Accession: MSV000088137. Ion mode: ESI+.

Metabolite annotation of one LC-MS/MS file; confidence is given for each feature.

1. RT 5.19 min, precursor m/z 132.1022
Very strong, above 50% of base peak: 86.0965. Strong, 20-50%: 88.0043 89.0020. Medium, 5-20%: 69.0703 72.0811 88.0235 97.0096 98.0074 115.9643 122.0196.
Likely formula C6H13NO2 ([M+H]+, ion C6H14NO2+). Estimated probability 0.97.
Peak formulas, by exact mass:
69.0703 C5H9+ loss of CH5NO2
72.0811 C4H10N+ loss of C2H4O2
86.0965 C5H12N+ loss of CH2O2
Candidates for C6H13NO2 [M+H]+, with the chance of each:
Leucine, CC(C)CC(N)C(=O)O (13%)
Isoleucine, CCC(C)C(N)C(=O)O (6%)
Norleucine, CCCCC(N)C(=O)O (4%)
other (77%)

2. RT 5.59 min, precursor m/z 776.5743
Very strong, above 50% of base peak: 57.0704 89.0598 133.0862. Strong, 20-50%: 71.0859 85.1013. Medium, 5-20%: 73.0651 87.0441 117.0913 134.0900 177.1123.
Likely formula C38H78O14 ([M+NH4]+, ion C38H82NO14+). Estimated probability 0.93.
Peak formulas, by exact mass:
57.0704 C4H9+
71.0859 C5H11+
73.0651 C4H9O+
85.1013 C6H13+
87.0441 C4H7O2+
89.0598 C4H9O2+
117.0913 C6H13O2+
133.0862 C6H13O3+
177.1123 C8H17O4+
Candidates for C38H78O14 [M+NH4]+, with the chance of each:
CCCCCCCCCCCCOCCOCCOCCOCCOCCOCCOCCOCCOCCOCCOCCOCCOCCO (47%)
other (53%)

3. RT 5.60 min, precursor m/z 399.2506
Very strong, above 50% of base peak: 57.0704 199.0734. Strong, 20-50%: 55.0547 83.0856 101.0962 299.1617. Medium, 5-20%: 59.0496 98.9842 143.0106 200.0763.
[M+H]+ of C18H39O7P: Tri(butoxyethyl)phosphate, CCCCOCCOP(=O)(OCCOCCCC)OCCOCCCC. Estimated probability 0.95.
Peak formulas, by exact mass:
55.0547 C4H7+
57.0704 C4H9+ (piece *CCCC)
59.0496 C3H7O+
83.0856 C6H11+
98.9842 H4O4P+
101.0962 C6H13O+ (piece *CCOCCCC)
143.0106 C2H8O5P+
199.0734 C6H16O5P+
299.1617 C12H28O6P+ (piece *OP(=O)(OCCOCCCC)OCCOCCCC)
Candidates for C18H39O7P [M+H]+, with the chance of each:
Tri(butoxyethyl)phosphate, CCCCOCCOP(=O)(OCCOCCCC)OCCOCCCC (95%)
other (5%)

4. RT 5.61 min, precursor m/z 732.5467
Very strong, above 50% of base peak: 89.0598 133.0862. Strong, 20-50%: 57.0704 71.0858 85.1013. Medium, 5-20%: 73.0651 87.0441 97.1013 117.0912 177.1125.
Likely formula C36H74O13 ([M+NH4]+, ion C36H78NO13+). Estimated probability 0.91.
Peak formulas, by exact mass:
57.0704 C4H9+
71.0858 C5H11+
73.0651 C4H9O+
85.1013 C6H13+
87.0441 C4H7O2+
89.0598 C4H9O2+
97.1013 C7H13+
117.0912 C6H13O2+
133.0862 C6H13O3+
177.1125 C8H17O4+
Candidates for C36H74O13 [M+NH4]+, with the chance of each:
CCCCCCCCCCCCOCCOCCOCCOCCOCCOCCOCCOCCOCCOCCOCCOCCO (46%)
other (54%)

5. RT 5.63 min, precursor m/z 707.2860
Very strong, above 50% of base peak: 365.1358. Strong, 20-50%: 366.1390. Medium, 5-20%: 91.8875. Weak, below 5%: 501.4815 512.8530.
Unknown.
